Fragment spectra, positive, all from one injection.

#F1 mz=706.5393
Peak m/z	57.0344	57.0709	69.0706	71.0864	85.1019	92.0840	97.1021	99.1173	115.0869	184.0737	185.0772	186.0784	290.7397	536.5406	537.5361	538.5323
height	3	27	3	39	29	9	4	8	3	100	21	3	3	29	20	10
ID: [M+H]+ of PC 30:0, C38H76NO8P (rule-based lipid annotation). Sum composition; the individual chains are not resolved. It comes off at 985 s.
Peaks:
536.5406 = C35H70NO2+ (loss of C3H7O6P)
184.0737 = C5H15NO4P+
99.1173 = C7H15+
85.1019 = C6H13+
71.0864 = C5H11+
57.0709 = C4H9+

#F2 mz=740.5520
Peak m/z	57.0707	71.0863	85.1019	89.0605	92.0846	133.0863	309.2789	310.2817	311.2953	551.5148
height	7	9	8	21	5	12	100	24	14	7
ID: Likely formula C38H74O12 ([M+NH4]+, ion C38H78NO12+). Likely class: Fatty Acyls. It comes off at 890 s.
Peaks:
311.2953 = C20H39O2+
309.2789 = C20H37O2+
133.0863 = C6H13O3+
89.0605 = C4H9O2+
85.1019 = C6H13+
71.0863 = C5H11+
57.0707 = C4H9+
Possible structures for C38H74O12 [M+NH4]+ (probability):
CCCCCCCCC=CCCCCCCCC(=O)OCCOCCOCCOCCOCCOCCOCCOCCOCCOCCO (in silico): 22%
not listed: 78%

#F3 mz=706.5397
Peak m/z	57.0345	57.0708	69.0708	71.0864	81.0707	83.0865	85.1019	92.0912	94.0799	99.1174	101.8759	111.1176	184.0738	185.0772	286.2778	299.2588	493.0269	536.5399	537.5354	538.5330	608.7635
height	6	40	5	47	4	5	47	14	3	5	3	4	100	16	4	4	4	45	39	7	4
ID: Level 3: PC 30:0 | C38H76NO8P | [M+H]+. It comes off at 973 s.
Peaks:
536.5399 = C35H70NO2+ (loss of C3H7O6P)
184.0738 = C5H15NO4P+
111.1176 = C8H15+
99.1174 = C7H15+
85.1019 = C6H13+
83.0865 = C6H11+
71.0864 = C5H11+
69.0708 = C5H9+
57.0708 = C4H9+
57.0345 = C3H5O+

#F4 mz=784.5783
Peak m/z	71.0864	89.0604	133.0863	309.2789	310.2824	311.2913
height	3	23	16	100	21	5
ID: Likely formula C40H78O13 ([M+NH4]+, ion C40H82NO13+). It comes off at 877 s.
Peaks:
309.2789 = C20H37O2+
133.0863 = C6H13O3+
89.0604 = C4H9O2+
Possible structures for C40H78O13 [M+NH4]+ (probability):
CCCCCCCCC=CCCCCCCCC(=O)OCCOCCOCCOCCOCCOCCOCCOCCOCCOCCOCCO (in silico): 20%
not listed: 80%

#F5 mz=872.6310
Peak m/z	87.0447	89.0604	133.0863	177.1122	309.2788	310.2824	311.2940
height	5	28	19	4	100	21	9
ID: Likely formula C44H86O15 ([M+NH4]+, ion C44H90NO15+). It comes off at 885 s.
Peaks:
309.2788 = C20H37O2+
177.1122 = C8H17O4+
133.0863 = C6H13O3+
89.0604 = C4H9O2+
87.0447 = C4H7O2+
Possible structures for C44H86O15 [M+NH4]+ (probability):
CCCCCCCCC=CCCCCCCCC(=O)OCCOCCOCCOCCOCCOCCOCCOCCOCCOCCOCCOCCOCCO (in silico): 20%
not listed: 80%

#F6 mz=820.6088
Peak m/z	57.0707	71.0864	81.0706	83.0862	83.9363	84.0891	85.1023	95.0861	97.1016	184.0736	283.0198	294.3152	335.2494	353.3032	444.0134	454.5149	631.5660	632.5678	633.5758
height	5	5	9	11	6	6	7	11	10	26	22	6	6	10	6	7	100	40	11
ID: Ion formula C44H87NO10P+; adduct and structure open. Likely class: Glycerophospholipids. It comes off at 928 s.
Peaks:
631.5660 = C41H75O4+ (loss of C3H12NO6P)
184.0736 = C5H15NO4P+
97.1016 = C7H13+
95.0861 = C7H11+
85.1023 = C6H13+
83.0862 = C6H11+
81.0706 = C6H9+
71.0864 = C5H11+
57.0707 = C4H9+

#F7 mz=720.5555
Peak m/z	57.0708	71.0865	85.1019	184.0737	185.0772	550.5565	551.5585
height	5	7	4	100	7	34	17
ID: phosphatidylcholine; PC 31:0; C39H78NO8P; [M+H]+. It comes off at 979 s.
Peaks:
550.5565 = C36H72NO2+ (loss of C3H7O6P)
184.0737 = C5H15NO4P+
71.0865 = C5H11+
57.0708 = C4H9+

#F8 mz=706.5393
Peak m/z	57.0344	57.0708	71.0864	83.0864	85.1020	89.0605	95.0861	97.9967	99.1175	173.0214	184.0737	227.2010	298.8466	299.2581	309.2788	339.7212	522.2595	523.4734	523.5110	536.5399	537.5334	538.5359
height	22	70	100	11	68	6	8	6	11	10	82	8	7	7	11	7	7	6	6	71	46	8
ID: PC 30:0, C38H76NO8P, [M+H]+; phosphatidylcholine by its class-specific fragments. It comes off at 984 s.
Peaks:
536.5399 = C35H70NO2+ (loss of C3H7O6P)
523.5110 = C34H67O3+ (loss of C4H10NO5P)
523.4734 = C33H63O4+ (loss of C5H14NO4P)
309.2788 = C20H37O2+
299.2581 = C18H35O3+
227.2010 = C14H27O2+
184.0737 = C5H15NO4P+
173.0214 = C3H10O6P+
99.1175 = C7H15+
95.0861 = C7H11+
85.1020 = C6H13+
83.0864 = C6H11+
71.0864 = C5H11+
57.0708 = C4H9+
57.0344 = C3H5O+

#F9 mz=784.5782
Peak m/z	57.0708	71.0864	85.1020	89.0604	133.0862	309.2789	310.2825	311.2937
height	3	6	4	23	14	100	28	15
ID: Likely formula C40H78O13 ([M+NH4]+, ion C40H82NO13+). It comes off at 886 s.
Peaks:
309.2789 = C20H37O2+
133.0862 = C6H13O3+
89.0604 = C4H9O2+
71.0864 = C5H11+
Possible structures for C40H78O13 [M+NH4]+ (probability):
CCCCCCCCC=CCCCCCCCC(=O)OCCOCCOCCOCCOCCOCCOCCOCCOCCOCCOCCO (in silico): 20%
not listed: 80%

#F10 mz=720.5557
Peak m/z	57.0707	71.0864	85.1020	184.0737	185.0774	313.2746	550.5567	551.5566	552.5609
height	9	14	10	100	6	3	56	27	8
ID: phosphatidylcholine; PC 31:0; C39H78NO8P; [M+H]+. It comes off at 975 s.
Peaks:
550.5567 = C36H72NO2+ (loss of C3H7O6P)
184.0737 = C5H15NO4P+
85.1020 = C6H13+
71.0864 = C5H11+
57.0707 = C4H9+

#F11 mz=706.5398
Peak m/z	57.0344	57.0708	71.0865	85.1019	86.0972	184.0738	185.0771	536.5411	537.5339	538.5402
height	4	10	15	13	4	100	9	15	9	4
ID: Fragments are those of a phosphatidylcholine. Mass fits PC 30:0, C38H76NO8P, as [M+H]+. Sum composition; the individual chains are not resolved. It comes off at 977 s.
Peaks:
536.5411 = C35H70NO2+ (loss of C3H7O6P)
184.0738 = C5H15NO4P+
85.1019 = C6H13+
71.0865 = C5H11+
57.0708 = C4H9+

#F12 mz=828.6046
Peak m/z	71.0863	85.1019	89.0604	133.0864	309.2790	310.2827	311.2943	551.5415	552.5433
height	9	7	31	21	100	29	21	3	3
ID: Likely formula C42H82O14 ([M+NH4]+, ion C42H86NO14+). It comes off at 889 s.
Peaks:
309.2790 = C20H37O2+
133.0864 = C6H13O3+
89.0604 = C4H9O2+
85.1019 = C6H13+
71.0863 = C5H11+
Possible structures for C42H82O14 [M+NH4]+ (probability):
CCCCCCCCC=CCCCCCCCC(=O)OCCOCCOCCOCCOCCOCCOCCOCCOCCOCCOCCOCCO: 63%
not listed: 37%

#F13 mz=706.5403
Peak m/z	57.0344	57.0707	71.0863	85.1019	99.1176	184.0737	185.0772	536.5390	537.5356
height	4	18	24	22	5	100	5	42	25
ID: Lipid: PC 30:0 (C38H76NO8P, [M+H]+). It comes off at 953 s.
Peaks:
184.0737 = C5H15NO4P+
99.1176 = C7H15+
85.1019 = C6H13+
71.0863 = C5H11+
57.0707 = C4H9+
57.0344 = C3H5O+

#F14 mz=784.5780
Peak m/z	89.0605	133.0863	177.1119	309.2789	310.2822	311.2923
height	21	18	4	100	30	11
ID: Likely formula C40H78O13 ([M+NH4]+, ion C40H82NO13+). It comes off at 879 s.
Peaks:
309.2789 = C20H37O2+
133.0863 = C6H13O3+
89.0605 = C4H9O2+
Possible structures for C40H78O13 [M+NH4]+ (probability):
CCCCCCCCC=CCCCCCCCC(=O)OCCOCCOCCOCCOCCOCCOCCOCCOCCOCCOCCO (in silico): 20%
not listed: 80%

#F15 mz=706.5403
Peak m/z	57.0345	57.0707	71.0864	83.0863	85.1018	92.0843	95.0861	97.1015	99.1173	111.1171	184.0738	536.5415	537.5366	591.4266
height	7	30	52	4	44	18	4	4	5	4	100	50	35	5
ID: phosphatidylcholine; PC 30:0; C38H76NO8P; [M+H]+. Sum composition; the individual chains are not resolved. It comes off at 953 s.
Peaks:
536.5415 = C35H70NO2+ (loss of C3H7O6P)
184.0738 = C5H15NO4P+
99.1173 = C7H15+
97.1015 = C7H13+
95.0861 = C7H11+
85.1018 = C6H13+
71.0864 = C5H11+
57.0707 = C4H9+
57.0345 = C3H5O+

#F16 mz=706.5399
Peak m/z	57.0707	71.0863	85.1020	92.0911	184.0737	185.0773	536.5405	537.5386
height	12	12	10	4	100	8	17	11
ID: phosphatidylcholine; PC 30:0; C38H76NO8P; [M+H]+. Only the total of carbons and double bonds is known. It comes off at 965 s.
Peaks:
536.5405 = C35H70NO2+ (loss of C3H7O6P)
184.0737 = C5H15NO4P+
85.1020 = C6H13+
71.0863 = C5H11+
57.0707 = C4H9+

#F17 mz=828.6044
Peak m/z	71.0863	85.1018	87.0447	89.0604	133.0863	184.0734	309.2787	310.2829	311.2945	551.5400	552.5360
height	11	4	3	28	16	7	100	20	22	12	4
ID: Likely formula C42H82O14 ([M+NH4]+, ion C42H86NO14+). It comes off at 894 s.
Peaks:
551.5400 = C36H71O3+
311.2945 = C20H39O2+
309.2787 = C20H37O2+
133.0863 = C6H13O3+
89.0604 = C4H9O2+
71.0863 = C5H11+
Possible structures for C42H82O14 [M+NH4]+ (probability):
CCCCCCCCC=CCCCCCCCC(=O)OCCOCCOCCOCCOCCOCCOCCOCCOCCOCCOCCOCCO: 63%
not listed: 37%

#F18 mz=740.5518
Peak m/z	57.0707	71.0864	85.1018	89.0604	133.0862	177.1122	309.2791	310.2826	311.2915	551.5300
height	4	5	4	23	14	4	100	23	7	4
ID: Likely formula C38H74O12 ([M+NH4]+, ion C38H78NO12+). Likely class: Fatty Acyls. It comes off at 881 s.
Peaks:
309.2791 = C20H37O2+
133.0862 = C6H13O3+
89.0604 = C4H9O2+
71.0864 = C5H11+
Possible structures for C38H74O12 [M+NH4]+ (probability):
CCCCCCCCC=CCCCCCCCC(=O)OCCOCCOCCOCCOCCOCCOCCOCCOCCOCCO (in silico): 22%
not listed: 78%

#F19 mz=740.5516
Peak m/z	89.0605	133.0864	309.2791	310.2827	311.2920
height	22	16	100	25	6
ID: Likely formula C38H74O12 ([M+NH4]+, ion C38H78NO12+). Likely class: Fatty Acyls. It comes off at 878 s.
Peaks:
309.2791 = C20H37O2+
133.0864 = C6H13O3+
89.0605 = C4H9O2+
Possible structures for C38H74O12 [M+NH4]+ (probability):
CCCCCCCCC=CCCCCCCCC(=O)OCCOCCOCCOCCOCCOCCOCCOCCOCCOCCO (in silico): 22%
not listed: 78%

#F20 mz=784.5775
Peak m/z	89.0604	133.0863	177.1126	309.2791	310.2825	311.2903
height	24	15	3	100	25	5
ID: Likely formula C40H78O13 ([M+NH4]+, ion C40H82NO13+). It comes off at 873 s.
Peaks:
309.2791 = C20H37O2+
133.0863 = C6H13O3+
89.0604 = C4H9O2+
Possible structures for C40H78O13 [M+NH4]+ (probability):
CCCCCCCCC=CCCCCCCCC(=O)OCCOCCOCCOCCOCCOCCOCCOCCOCCOCCOCCO (in silico): 20%
not listed: 80%

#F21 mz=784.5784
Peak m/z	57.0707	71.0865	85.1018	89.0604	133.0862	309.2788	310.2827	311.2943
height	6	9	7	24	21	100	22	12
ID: Likely formula C40H78O13 ([M+NH4]+, ion C40H82NO13+). It comes off at 890 s.
Peaks:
311.2943 = C20H39O2+
309.2788 = C20H37O2+
133.0862 = C6H13O3+
89.0604 = C4H9O2+
85.1018 = C6H13+
71.0865 = C5H11+
57.0707 = C4H9+
Possible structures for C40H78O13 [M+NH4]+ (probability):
CCCCCCCCC=CCCCCCCCC(=O)OCCOCCOCCOCCOCCOCCOCCOCCOCCOCCOCCO (in silico): 20%
not listed: 80%

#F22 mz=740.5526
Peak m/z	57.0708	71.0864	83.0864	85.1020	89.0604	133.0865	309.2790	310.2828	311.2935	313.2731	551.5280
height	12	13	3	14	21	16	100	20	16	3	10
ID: Likely formula C38H74O12 ([M+NH4]+, ion C38H78NO12+). Likely class: Fatty Acyls. It comes off at 894 s.
Peaks:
309.2790 = C20H37O2+
133.0865 = C6H13O3+
89.0604 = C4H9O2+
85.1020 = C6H13+
71.0864 = C5H11+
57.0708 = C4H9+
Possible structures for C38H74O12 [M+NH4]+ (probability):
CCCCCCCCC=CCCCCCCCC(=O)OCCOCCOCCOCCOCCOCCOCCOCCOCCOCCO (in silico): 22%
not listed: 78%

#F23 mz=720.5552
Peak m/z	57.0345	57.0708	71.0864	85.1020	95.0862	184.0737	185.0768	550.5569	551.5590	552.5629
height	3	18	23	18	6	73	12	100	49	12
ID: PC 31:0, C39H78NO8P, [M+H]+; phosphatidylcholine by its class-specific fragments. Sum composition; the individual chains are not resolved. It comes off at 977 s.
Peaks:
550.5569 = C36H72NO2+ (loss of C3H7O6P)
184.0737 = C5H15NO4P+
95.0862 = C7H11+
85.1020 = C6H13+
71.0864 = C5H11+
57.0708 = C4H9+

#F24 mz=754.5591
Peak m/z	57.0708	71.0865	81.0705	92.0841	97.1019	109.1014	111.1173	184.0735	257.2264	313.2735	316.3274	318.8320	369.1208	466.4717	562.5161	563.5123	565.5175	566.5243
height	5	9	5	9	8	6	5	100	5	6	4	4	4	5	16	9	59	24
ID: Level 4: C39H81NO10P+. It comes off at 972 s.
Peaks:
257.2264 = C19H29+
184.0735 = C5H15NO4P+
111.1173 = C8H15+
109.1014 = C8H13+
97.1019 = C7H13+
81.0705 = C6H9+
71.0865 = C5H11+
57.0708 = C4H9+

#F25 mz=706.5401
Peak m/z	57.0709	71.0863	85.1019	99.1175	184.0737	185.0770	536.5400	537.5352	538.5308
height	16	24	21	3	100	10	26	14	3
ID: Lipid: PC 30:0 (C38H76NO8P, [M+H]+). It comes off at 965 s.
Peaks:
536.5400 = C35H70NO2+ (loss of C3H7O6P)
184.0737 = C5H15NO4P+
85.1019 = C6H13+
71.0863 = C5H11+
57.0709 = C4H9+

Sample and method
Organism: Theonella swinhoei
Mass spectrometer: Q Exactive
Preparation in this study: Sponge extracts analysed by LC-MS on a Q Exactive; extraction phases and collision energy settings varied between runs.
Sample metadata: extract: 2-phase extraction
Data set: Theonella swinhoei (white chemotype)
